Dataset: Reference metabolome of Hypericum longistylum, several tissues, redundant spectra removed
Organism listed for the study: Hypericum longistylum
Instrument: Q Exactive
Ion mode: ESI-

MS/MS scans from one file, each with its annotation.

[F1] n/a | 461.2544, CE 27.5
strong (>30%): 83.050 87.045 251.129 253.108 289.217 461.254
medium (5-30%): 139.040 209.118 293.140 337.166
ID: Ion C26H37O7-, likely [M-H]- of C26H38O7; structure open. Confidence 0.98.
Peak assignments: m/z 83.050 C5H7O-; m/z 87.045 C4H7O2-; m/z 139.040 C7H7O3-; m/z 209.118 C12H17O3-; m/z 251.129 C14H19O4-; m/z 253.108 C13H17O5-; m/z 289.217 C19H29O2-; m/z 293.140 C16H21O5-; m/z 337.166 C18H25O6-; m/z 461.254 precursor

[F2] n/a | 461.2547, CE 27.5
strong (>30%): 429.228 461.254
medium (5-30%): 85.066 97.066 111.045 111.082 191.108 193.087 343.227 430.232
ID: Ion C26H37O7-, likely [M-H]- of C26H38O7; structure open. Confidence 0.97.
Peak assignments: m/z 85.066 C5H9O-; m/z 97.066 C6H9O-; m/z 111.045 C6H7O2-; m/z 111.082 C7H11O-; m/z 191.108 C12H15O2-; m/z 193.087 C11H13O3-; m/z 343.227 C22H31O3-; m/z 429.228 C25H33O6- loss of CH4O; m/z 461.254 precursor
Possible structures for C26H38O7 [M-H]- (probability): COC(=O)C1C(=O)C(C)=C2OC3(CC2=CC1C)C(C)CCC(C(C)(C)O)C3(C)CCC(=O)O 0.05; COC(=O)C1C(=O)C(C)=C2OC3(CC2(C)C1C)C(C)CCC1C(C)(C)OC(=O)CC(O)C13C (in silico) 0.05; none of these 0.90

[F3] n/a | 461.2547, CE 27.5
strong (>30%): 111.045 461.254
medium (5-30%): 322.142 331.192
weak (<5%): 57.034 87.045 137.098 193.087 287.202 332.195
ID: Ion C26H37O7-, likely [M-H]- of C26H38O7; structure open. Confidence 0.98.
Peak assignments: m/z 57.034 C3H5O-; m/z 87.045 C4H7O2-; m/z 111.045 C6H7O2-; m/z 137.098 C9H13O-; m/z 193.087 C11H13O3-; m/z 287.202 C19H27O2-; m/z 322.142 C17H22O6-•; m/z 331.192 C20H27O4-; m/z 461.254 precursor
